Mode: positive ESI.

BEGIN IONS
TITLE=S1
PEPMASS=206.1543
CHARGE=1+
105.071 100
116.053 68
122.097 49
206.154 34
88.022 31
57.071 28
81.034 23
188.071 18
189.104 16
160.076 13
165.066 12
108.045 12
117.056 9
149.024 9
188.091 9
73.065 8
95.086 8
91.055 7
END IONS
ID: Ion C13H20NO+, likely [M+H]+ of C13H19NO; structure open. Estimated probability 0.98. Elutes at 18.4 min.
Peaks:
  57.071 C4H9+
  73.065 C4H9O+
  81.034 C5H5O+
  91.055 C7H7+
  95.086 C7H11+
  105.071 C8H9+
  108.045 C6H6NO+ (loss of C7H14)
  122.097 C8H12N+ (loss of C5H8O)
  206.154 precursor

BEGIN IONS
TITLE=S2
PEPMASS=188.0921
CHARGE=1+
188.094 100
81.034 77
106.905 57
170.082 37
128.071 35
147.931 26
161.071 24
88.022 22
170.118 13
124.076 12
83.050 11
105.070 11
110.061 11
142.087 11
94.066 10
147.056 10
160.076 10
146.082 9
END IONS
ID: Ion formula C8H14NO4+; adduct and structure open. Estimated probability 0.98. Elutes at 18.9 min.
Peaks:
  81.034 C5H5O+
  83.050 C5H7O+
  94.066 C6H8N+ (loss of C2H6O4)
  110.061 C6H8NO+ (loss of C2H6O3)
  124.076 C7H10NO+ (loss of CH2O2 + H2O)
  128.071 C6H10NO2+ (loss of C2H4O2)
  142.087 C7H12NO2+ (loss of CH2O2)
  146.082 C6H12NO3+ (loss of C2H2O)
  170.082 C8H12NO3+ (loss of H2O)
  188.094 precursor

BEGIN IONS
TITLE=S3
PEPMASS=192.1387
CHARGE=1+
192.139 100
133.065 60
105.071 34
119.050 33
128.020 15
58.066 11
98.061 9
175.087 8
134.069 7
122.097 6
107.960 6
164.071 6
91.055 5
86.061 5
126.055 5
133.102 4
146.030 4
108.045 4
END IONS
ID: Ion formula C12H18NO+; adduct and structure open. Estimated probability 0.99. Elutes at 18.5 min.
Peaks:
  58.066 C3H8N+
  86.061 C4H8NO+
  91.055 C7H7+
  98.061 C5H8NO+ (loss of C7H10)
  105.071 C8H9+ (loss of C4H9NO)
  108.045 C6H6NO+ (loss of C6H12)
  119.050 C8H7O+ (loss of C4H11N)
  122.097 C8H12N+ (loss of C4H6O)
  133.065 C9H9O+ (loss of C3H9N)
  133.102 C10H13+ (loss of C2H5NO)
  192.139 precursor

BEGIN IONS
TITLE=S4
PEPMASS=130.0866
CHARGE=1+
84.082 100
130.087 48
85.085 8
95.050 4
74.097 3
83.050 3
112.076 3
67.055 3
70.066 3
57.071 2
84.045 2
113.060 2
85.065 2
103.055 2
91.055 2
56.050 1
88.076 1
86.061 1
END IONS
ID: Ion C6H12NO2+, likely [M+H]+ of C6H11NO2; structure open. Class: Carboxylic acids and derivatives. Estimated probability 0.95. Elutes at 18.8 min.
Ranked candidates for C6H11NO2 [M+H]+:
  Pipecolic acid, O=C(O)C1CCCCN1: 0.30
  other: 0.70
Peaks:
  84.082 C5H10N+ (loss of CH2O2)
  130.087 precursor

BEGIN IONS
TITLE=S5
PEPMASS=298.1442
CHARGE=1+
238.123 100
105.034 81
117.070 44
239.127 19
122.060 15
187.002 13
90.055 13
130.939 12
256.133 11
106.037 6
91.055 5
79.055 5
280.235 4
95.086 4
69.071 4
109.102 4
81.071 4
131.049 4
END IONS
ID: Ion C18H20NO3+, likely [M+H]+ of C18H19NO3; structure open. Estimated probability 0.99. Elutes at 18.3 min.
Ranked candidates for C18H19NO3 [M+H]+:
  [(2S)-2-benzamido-3-phenylpropyl] acetate, CC(=O)OCC(Cc1ccccc1)NC(=O)c1ccccc1 (in silico): 0.22
  other: 0.78
Peaks:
  79.055 C6H7+
  90.055 C3H8NO2+
  91.055 C7H7+
  95.086 C7H11+
  105.034 C7H5O+
  117.070 C9H9+
  122.060 C7H8NO+
  238.123 C16H16NO+ (loss of C2H4O2)

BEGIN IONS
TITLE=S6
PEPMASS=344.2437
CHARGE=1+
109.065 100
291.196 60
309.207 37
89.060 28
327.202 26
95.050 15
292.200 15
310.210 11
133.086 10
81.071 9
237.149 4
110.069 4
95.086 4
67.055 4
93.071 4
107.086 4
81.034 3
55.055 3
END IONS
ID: Ion C18H34NO5+, likely [M+NH4]+ of C18H30O5; structure open. Estimated probability 0.99. Elutes at 18.4 min.
Peaks:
  81.071 C6H9+
  95.050 C6H7O+
  95.086 C7H11+
  109.065 C7H9O+
  291.196 C18H27O3+ (loss of 2 H2O + NH3)
  309.207 C18H29O4+ (loss of H2O + NH3)

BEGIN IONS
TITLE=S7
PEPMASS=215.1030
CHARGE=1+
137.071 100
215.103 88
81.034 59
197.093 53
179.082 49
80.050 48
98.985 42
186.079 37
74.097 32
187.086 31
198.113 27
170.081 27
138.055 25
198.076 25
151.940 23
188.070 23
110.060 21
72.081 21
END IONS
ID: Ion C9H15N2O4+, likely [M+H]+ of C9H14N2O4; structure open. Class: Diazines. Estimated probability 0.98. Elutes at 18.8 min.
Ranked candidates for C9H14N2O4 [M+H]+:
  1-(5-methylpyrazin-2-yl)butane-1,2,3,4-tetrol, Cc1cnc(C(O)C(O)C(O)CO)cn1: 0.07
  1-(6-methylpyrazin-2-yl)butane-1,2,3,4-tetrol, Cc1cncc(C(O)C(O)C(O)CO)n1: 0.07
  other: 0.86
Peaks:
  72.081 C4H10N+
  74.097 C4H12N+
  80.050 C5H6N+
  81.034 C5H5O+
  110.060 C6H8NO+
  137.071 C7H9N2O+ (loss of C2H6O3)
  138.055 C7H8NO2+ (loss of C2H7NO2)
  170.081 C8H12NO3+ (loss of CH3NO)
  179.082 C9H11N2O2+ (loss of 2 H2O)
  197.093 C9H13N2O3+ (loss of H2O)
  215.103 precursor

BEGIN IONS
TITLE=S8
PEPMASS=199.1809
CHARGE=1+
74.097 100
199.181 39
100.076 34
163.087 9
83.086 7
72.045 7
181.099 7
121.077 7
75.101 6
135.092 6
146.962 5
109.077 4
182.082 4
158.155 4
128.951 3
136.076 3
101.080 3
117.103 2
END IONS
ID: Ion C11H23N2O+, likely [M+H]+ of C11H22N2O; structure open. Class: Organic carbonic acids and derivatives. Estimated probability 0.97. Elutes at 18.5 min.
Ranked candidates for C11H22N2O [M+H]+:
  3-cyclohexyl-1,1-diethylurea, CCN(CC)C(=O)NC1CCCCC1: 0.17
  3-(cyclopentylmethyl)-1,1-diethylurea, CCN(CC)C(=O)NCC1CCCC1: 0.05
  other: 0.78
Peaks:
  72.045 C3H6NO+
  74.097 C4H12N+
  83.086 C6H11+
  100.076 C5H10NO+ (loss of C6H13N)
  109.077 C6H9N2+ (loss of C5H14O)
  199.181 precursor

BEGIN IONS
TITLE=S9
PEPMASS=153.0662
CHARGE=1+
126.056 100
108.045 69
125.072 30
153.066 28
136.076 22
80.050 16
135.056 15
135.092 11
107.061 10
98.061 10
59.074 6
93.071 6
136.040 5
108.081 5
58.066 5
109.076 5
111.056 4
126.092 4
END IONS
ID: Ion formula C7H9N2O2+; adduct and structure open. Estimated probability 0.99. Elutes at 18.4 min.
Peaks:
  80.050 C5H6N+ (loss of C2H3NO2)
  98.061 C5H8NO+ (loss of C2HNO)
  107.061 C6H7N2+ (loss of CH2O2)
  108.045 C6H6NO+ (loss of CH3NO)
  109.076 C6H9N2+ (loss of CO2)
  111.056 C5H7N2O+ (loss of C2H2O)
  125.072 C6H9N2O+ (loss of CO)
  126.056 C6H8NO2+ (loss of HCN)
  135.056 C7H7N2O+ (loss of H2O)
  136.040 C7H6NO2+ (loss of NH3)
  153.066 precursor

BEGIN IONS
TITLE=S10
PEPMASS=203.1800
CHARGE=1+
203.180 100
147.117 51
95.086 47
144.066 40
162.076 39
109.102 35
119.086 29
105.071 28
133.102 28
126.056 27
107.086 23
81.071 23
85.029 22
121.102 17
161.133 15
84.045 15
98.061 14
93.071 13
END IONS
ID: Ion formula C15H23+; adduct and structure open. Estimated probability 1.00. Elutes at 18.5 min.
Peaks:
  81.071 C6H9+
  93.071 C7H9+
  95.086 C7H11+
  105.071 C8H9+ (loss of C7H14)
  107.086 C8H11+ (loss of C7H12)
  109.102 C8H13+ (loss of C7H10)
  119.086 C9H11+ (loss of C6H12)
  121.102 C9H13+ (loss of C6H10)
  133.102 C10H13+ (loss of C5H10)
  147.117 C11H15+ (loss of C4H8)
  161.133 C12H17+ (loss of C3H6)
  203.180 precursor

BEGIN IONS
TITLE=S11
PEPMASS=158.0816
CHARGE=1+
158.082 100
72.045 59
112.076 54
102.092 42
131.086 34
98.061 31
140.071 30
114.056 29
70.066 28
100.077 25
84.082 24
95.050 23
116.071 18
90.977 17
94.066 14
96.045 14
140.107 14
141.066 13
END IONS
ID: Ion C7H12NO3+, likely [M+H]+ of C7H11NO3; structure open. Estimated probability 0.74. Elutes at 18.5 min.
Peaks:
  70.066 C4H8N+ (loss of C3H4O3)
  72.045 C3H6NO+ (loss of C4H6O2)
  84.082 C5H10N+ (loss of C2H2O3)
  94.066 C6H8N+ (loss of CH2O2 + H2O)
  95.050 C6H7O+ (loss of CH5NO2)
  96.045 C5H6NO+ (loss of C2H6O2)
  98.061 C5H8NO+ (loss of C2H4O2)
  100.077 C5H10NO+ (loss of C2H2O2)
  102.092 C5H12NO+ (loss of C2O2)
  112.076 C6H10NO+ (loss of CH2O2)
  114.056 C5H8NO2+ (loss of C2H4O)
  116.071 C5H10NO2+ (loss of C2H2O)
  140.071 C7H10NO2+ (loss of H2O)
  158.082 precursor

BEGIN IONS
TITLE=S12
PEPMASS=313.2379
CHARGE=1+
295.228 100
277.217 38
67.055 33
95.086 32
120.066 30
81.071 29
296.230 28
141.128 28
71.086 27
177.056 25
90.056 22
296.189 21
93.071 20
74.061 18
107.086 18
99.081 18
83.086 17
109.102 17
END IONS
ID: Ion formula C18H33O4+; adduct and structure open. Estimated probability 0.99. Elutes at 19.0 min.
Peaks:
  67.055 C5H7+
  71.086 C5H11+
  81.071 C6H9+
  83.086 C6H11+
  93.071 C7H9+
  95.086 C7H11+
  99.081 C6H11O+
  107.086 C8H11+
  109.102 C8H13+
  141.128 C9H17O+
  277.217 C18H29O2+ (loss of 2 H2O)
  295.228 C18H31O3+ (loss of H2O)

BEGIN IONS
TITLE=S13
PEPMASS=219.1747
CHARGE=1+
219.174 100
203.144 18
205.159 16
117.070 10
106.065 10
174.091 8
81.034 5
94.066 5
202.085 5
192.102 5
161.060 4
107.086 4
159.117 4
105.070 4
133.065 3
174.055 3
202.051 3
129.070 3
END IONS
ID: Ion formula C15H23O+; adduct and structure open. Estimated probability 1.00. Elutes at 18.4 min.
Ranked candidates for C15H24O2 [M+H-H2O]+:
  3,5-Di-tert-butyl-4-hydroxybenzyl alcohol, CC(C)(C)c1cc(CO)cc(C(C)(C)C)c1O: 0.07
  2,6-di-tert-butyl-4-methoxyphenol, COc1cc(C(C)(C)C)c(O)c(C(C)(C)C)c1: 0.04
  other: 0.89
Peaks:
  81.034 C5H5O+
  105.070 C8H9+
  107.086 C8H11+
  117.070 C9H9+
  133.065 C9H9O+ (loss of C6H14)
  159.117 C12H15+ (loss of C3H8O)
  203.144 C14H19O+ (loss of CH4)
  205.159 C14H21O+ (loss of CH2)
  219.174 precursor

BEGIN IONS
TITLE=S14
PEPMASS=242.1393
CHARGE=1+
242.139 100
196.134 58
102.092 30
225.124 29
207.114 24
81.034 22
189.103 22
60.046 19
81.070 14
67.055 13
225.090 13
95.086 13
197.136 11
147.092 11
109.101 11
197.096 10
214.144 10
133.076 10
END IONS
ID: Ion formula C12H20NO4+; adduct and structure open. Estimated probability 0.95. Elutes at 18.7 min.
Peaks:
  60.046 C2H6NO+
  67.055 C5H7+
  81.034 C5H5O+
  81.070 C6H9+
  95.086 C7H11+
  102.092 C5H12NO+
  109.101 C8H13+
  196.134 C11H18NO2+ (loss of CH2O2)
  242.139 precursor

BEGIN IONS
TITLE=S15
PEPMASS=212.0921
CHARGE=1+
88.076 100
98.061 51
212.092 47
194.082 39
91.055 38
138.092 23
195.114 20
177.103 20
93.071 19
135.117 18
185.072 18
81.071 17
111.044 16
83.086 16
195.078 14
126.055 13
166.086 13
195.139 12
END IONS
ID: Ion formula C10H14NO4+; adduct and structure open. Estimated probability 0.99. Elutes at 18.7 min.
Peaks:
  81.071 C6H9+
  83.086 C6H11+
  88.076 C4H10NO+
  91.055 C7H7+
  93.071 C7H9+
  98.061 C5H8NO+
  111.044 C6H7O2+
  126.055 C6H8NO2+ (loss of C4H6O2)
  138.092 C8H12NO+ (loss of C2H2O3)
  166.086 C9H12NO2+ (loss of CH2O2)
  194.082 C10H12NO3+ (loss of H2O)
  212.092 precursor

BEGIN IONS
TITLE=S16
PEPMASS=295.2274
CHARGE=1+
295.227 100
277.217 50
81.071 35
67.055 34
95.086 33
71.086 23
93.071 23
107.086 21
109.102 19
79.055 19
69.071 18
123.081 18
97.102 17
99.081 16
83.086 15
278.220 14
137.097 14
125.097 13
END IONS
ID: Ion formula C18H31O3+; adduct and structure open. Estimated probability 1.00. Elutes at 18.8 min.
Peaks:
  67.055 C5H7+
  69.071 C5H9+
  71.086 C5H11+
  79.055 C6H7+
  81.071 C6H9+
  83.086 C6H11+
  93.071 C7H9+
  95.086 C7H11+
  97.102 C7H13+
  99.081 C6H11O+
  107.086 C8H11+
  109.102 C8H13+
  123.081 C8H11O+
  125.097 C8H13O+
  137.097 C9H13O+
  277.217 C18H29O2+ (loss of H2O)
  295.227 precursor

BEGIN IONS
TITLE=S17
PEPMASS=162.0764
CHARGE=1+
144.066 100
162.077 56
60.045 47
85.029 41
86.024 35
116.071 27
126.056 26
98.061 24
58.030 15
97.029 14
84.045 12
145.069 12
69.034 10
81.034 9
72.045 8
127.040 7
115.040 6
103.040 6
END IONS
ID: Ion formula C6H12NO4+; adduct and structure open. Estimated probability 1.00. Elutes at 19.0 min.
Ranked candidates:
  2-amino-3,4,5,6-tetrahydroxyhexanal, NC(C=O)C(O)C(O)C(O)CO as [M+H-H2O]+: 0.11
  Glucosamine, NC1C(O)OC(CO)C(O)C1O as [M+H-H2O]+: 0.05
  3-amino-2,3-dideoxy-scyllo-inosose, NC1CC(=O)C(O)C(O)C1O as [M+H]+: 0.03
  other: 0.81
Peaks:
  58.030 C2H4NO+
  60.045 C2H6NO+
  69.034 C4H5O+ (loss of C2H7NO3)
  72.045 C3H6NO+ (loss of C3H6O3)
  81.034 C5H5O+ (loss of CH7NO3)
  84.045 C4H6NO+ (loss of C2H6O3)
  85.029 C4H5O2+ (loss of C2H7NO2)
  86.024 C3H4NO2+ (loss of C3H8O2)
  97.029 C5H5O2+ (loss of CH7NO2)
  98.061 C5H8NO+ (loss of CH2O2 + H2O)
  103.040 C4H7O3+ (loss of C2H5NO)
  115.040 C5H7O3+ (loss of CH5NO)
  116.071 C5H10NO2+ (loss of CH2O2)
  126.056 C6H8NO2+ (loss of 2 H2O)
  127.040 C6H7O3+ (loss of H2O + NH3)
  144.066 C6H10NO3+ (loss of H2O)
  162.077 precursor

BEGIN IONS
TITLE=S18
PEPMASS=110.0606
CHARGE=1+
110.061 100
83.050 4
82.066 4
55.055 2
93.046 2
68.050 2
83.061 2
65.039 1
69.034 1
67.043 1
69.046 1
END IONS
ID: Ion formula C6H8NO+; adduct and structure open. Estimated probability 0.95. Elutes at 19.0 min.
Peaks:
  55.055 C4H7+ (loss of C2HNO)
  65.039 C5H5+ (loss of CH3NO)
  68.050 C4H6N+ (loss of C2H2O)
  69.034 C4H5O+ (loss of C2H3N)
  82.066 C5H8N+ (loss of CO)
  83.050 C5H7O+ (loss of HCN)
  110.061 precursor

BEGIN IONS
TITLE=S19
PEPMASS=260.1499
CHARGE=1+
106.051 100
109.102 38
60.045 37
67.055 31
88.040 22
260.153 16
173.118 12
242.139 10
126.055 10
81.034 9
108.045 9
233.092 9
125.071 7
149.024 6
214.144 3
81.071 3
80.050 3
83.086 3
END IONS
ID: Ion C12H22NO5+, likely [M+H]+ of C12H21NO5; structure open. Estimated probability 0.98. Elutes at 18.9 min.
Peaks:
  60.045 C2H6NO+
  67.055 C5H7+
  81.034 C5H5O+
  88.040 C3H6NO2+
  106.051 C3H8NO3+
  108.045 C6H6NO+
  109.102 C8H13+
  126.055 C6H8NO2+
  173.118 C9H17O3+ (loss of C3H5NO2)
  242.139 C12H20NO4+ (loss of H2O)
  260.153 precursor

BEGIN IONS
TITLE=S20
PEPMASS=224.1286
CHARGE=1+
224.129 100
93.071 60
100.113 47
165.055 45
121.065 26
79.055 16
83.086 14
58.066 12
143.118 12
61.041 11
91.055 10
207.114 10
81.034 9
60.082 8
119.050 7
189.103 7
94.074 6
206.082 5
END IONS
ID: Ion formula C12H18NO3+; adduct and structure open. Estimated probability 0.98. Elutes at 18.3 min.
Peaks:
  58.066 C3H8N+
  60.082 C3H10N+
  79.055 C6H7+
  81.034 C5H5O+
  83.086 C6H11+
  91.055 C7H7+
  93.071 C7H9+
  100.113 C6H14N+
  119.050 C8H7O+
  121.065 C8H9O+
  165.055 C9H9O3+ (loss of C3H9N)
  224.129 precursor

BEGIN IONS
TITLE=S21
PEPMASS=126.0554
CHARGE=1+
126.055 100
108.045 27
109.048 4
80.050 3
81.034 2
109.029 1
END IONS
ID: Ion formula C6H8NO2+; adduct and structure open. Estimated probability 1.00. Elutes at 18.3 min.
Peaks:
  80.050 C5H6N+ (loss of CH2O2)
  81.034 C5H5O+ (loss of CH3NO)
  108.045 C6H6NO+ (loss of H2O)
  109.029 C6H5O2+ (loss of NH3)
  126.055 precursor

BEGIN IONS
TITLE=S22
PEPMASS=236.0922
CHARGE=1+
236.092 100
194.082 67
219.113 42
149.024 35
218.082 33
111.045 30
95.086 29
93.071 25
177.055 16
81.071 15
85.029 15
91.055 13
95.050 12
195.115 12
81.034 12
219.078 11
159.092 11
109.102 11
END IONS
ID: Ion formula C12H14NO4+; adduct and structure open. Estimated probability 0.99. Elutes at 18.8 min.
Peaks:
  81.034 C5H5O+
  81.071 C6H9+
  85.029 C4H5O2+
  91.055 C7H7+
  93.071 C7H9+
  95.050 C6H7O+
  95.086 C7H11+
  111.045 C6H7O2+
  149.024 C8H5O3+ (loss of C4H9NO)
  177.055 C10H9O3+ (loss of C2H5NO)
  194.082 C10H12NO3+ (loss of C2H2O)
  218.082 C12H12NO3+ (loss of H2O)
  236.092 precursor

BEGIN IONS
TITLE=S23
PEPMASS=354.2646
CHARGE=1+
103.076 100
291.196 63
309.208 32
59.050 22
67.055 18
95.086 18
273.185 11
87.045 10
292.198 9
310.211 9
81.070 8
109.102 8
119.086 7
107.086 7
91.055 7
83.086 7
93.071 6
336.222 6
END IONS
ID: Ion formula C20H36NO4+; adduct and structure open. Estimated probability 1.00. Elutes at 19.1 min.
Peaks:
  59.050 C3H7O+
  67.055 C5H7+
  81.070 C6H9+
  83.086 C6H11+
  87.045 C4H7O2+
  91.055 C7H7+
  93.071 C7H9+
  95.086 C7H11+
  103.076 C5H11O2+
  107.086 C8H11+
  109.102 C8H13+
  119.086 C9H11+
  291.196 C18H27O3+ (loss of C2H9NO)
  309.208 C18H29O4+ (loss of C2H7N)

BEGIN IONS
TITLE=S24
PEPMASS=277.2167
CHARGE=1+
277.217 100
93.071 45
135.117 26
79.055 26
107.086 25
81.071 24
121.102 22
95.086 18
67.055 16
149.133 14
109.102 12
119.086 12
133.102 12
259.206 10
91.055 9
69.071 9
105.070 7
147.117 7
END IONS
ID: Ion formula C18H29O2+; adduct and structure open. Estimated probability 1.00. Elutes at 18.9 min.
Peaks:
  67.055 C5H7+
  69.071 C5H9+
  79.055 C6H7+
  81.071 C6H9+
  91.055 C7H7+
  93.071 C7H9+
  95.086 C7H11+
  105.070 C8H9+
  107.086 C8H11+
  109.102 C8H13+
  119.086 C9H11+
  121.102 C9H13+
  133.102 C10H13+
  135.117 C10H15+
  147.117 C11H15+
  149.133 C11H17+
  259.206 C18H27O+ (loss of H2O)
  277.217 precursor

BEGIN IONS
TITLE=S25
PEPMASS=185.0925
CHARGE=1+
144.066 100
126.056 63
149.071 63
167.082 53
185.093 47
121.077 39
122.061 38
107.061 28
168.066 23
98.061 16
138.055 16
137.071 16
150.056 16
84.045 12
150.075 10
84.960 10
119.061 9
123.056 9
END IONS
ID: Ion formula C8H13N2O3+; adduct and structure open. Estimated probability 0.99. Elutes at 18.9 min.
Peaks:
  84.045 C4H6NO+
  98.061 C5H8NO+ (loss of C3H5NO2)
  107.061 C6H7N2+ (loss of C2H6O3)
  119.061 C7H7N2+ (loss of CH6O3)
  121.077 C7H9N2+ (loss of CH2O2 + H2O)
  122.061 C7H8NO+ (loss of CH5NO2)
  123.056 C6H7N2O+ (loss of C2H6O2)
  126.056 C6H8NO2+ (loss of C2H5NO)
  137.071 C7H9N2O+ (loss of CH4O2)
  138.055 C7H8NO2+ (loss of CH5NO)
  144.066 C6H10NO3+ (loss of C2H3N)
  149.071 C8H9N2O+ (loss of 2 H2O)
  150.056 C8H8NO2+ (loss of H2O + NH3)
  167.082 C8H11N2O2+ (loss of H2O)
  168.066 C8H10NO3+ (loss of NH3)
  185.093 precursor

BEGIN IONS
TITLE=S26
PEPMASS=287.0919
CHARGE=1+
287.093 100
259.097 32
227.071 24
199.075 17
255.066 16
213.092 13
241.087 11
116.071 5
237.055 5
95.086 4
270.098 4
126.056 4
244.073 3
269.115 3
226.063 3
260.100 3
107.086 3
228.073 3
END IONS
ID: Ion formula C16H15O5+; adduct and structure open. Estimated probability 1.00. Elutes at 18.3 min.
Peaks:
  107.086 C8H11+
  213.092 C14H13O2+ (loss of C2H2O3)
  226.063 C14H10O3+•
  227.071 C14H11O3+ (loss of C2H4O2)
  237.055 C15H9O3+ (loss of CH6O2)
  241.087 C15H13O3+ (loss of CH2O2)
  255.066 C15H11O4+ (loss of CH4O)
  259.097 C15H15O4+ (loss of CO)
  287.093 precursor

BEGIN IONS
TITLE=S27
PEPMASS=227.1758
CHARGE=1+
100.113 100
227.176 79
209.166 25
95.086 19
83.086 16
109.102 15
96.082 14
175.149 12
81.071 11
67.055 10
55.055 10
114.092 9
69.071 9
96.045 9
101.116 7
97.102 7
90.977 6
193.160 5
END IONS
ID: Ion formula C12H23N2O2+; adduct and structure open. Estimated probability 0.97. Elutes at 18.7 min.
Peaks:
  55.055 C4H7+
  67.055 C5H7+
  69.071 C5H9+
  81.071 C6H9+
  83.086 C6H11+
  95.086 C7H11+
  96.045 C5H6NO+
  96.082 C6H10N+
  97.102 C7H13+
  100.113 C6H14N+
  109.102 C8H13+
  114.092 C6H12NO+
  209.166 C12H21N2O+ (loss of H2O)
  227.176 precursor

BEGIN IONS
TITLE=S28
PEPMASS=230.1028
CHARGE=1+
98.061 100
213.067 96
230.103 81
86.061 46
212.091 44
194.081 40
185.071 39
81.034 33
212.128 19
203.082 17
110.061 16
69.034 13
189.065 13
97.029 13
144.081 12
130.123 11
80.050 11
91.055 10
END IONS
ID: Ion formula C10H16NO5+; adduct and structure open. Estimated probability 0.99. Elutes at 18.8 min.
Peaks:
  69.034 C4H5O+
  80.050 C5H6N+
  81.034 C5H5O+
  86.061 C4H8NO+
  91.055 C7H7+
  97.029 C5H5O2+
  98.061 C5H8NO+
  110.061 C6H8NO+
  130.123 C7H16NO+ (loss of C3O4)
  194.081 C10H12NO3+ (loss of 2 H2O)
  230.103 precursor

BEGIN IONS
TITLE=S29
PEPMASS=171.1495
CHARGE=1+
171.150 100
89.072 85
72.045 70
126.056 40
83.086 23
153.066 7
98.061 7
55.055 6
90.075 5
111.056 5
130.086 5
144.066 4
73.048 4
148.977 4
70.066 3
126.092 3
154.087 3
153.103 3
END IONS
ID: Ion C9H19N2O+, likely [M+H]+ of C9H18N2O; structure open. Estimated probability 0.95. Elutes at 18.5 min.
Ranked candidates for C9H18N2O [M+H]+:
  3-Cyclohexyl-1,1-dimethylurea, CN(C)C(=O)NC1CCCCC1: 0.20
  other: 0.80
Peaks:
  55.055 C4H7+
  72.045 C3H6NO+ (loss of C6H13N)
  83.086 C6H11+ (loss of C3H8N2O)
  89.072 C3H9N2O+ (loss of C6H10)
  98.061 C5H8NO+ (loss of C4H11N)
  171.150 precursor

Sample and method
Sample origin: Cyrtopodium glutiniferum
Mass spectrometer: Q Exactive Plus
Preparation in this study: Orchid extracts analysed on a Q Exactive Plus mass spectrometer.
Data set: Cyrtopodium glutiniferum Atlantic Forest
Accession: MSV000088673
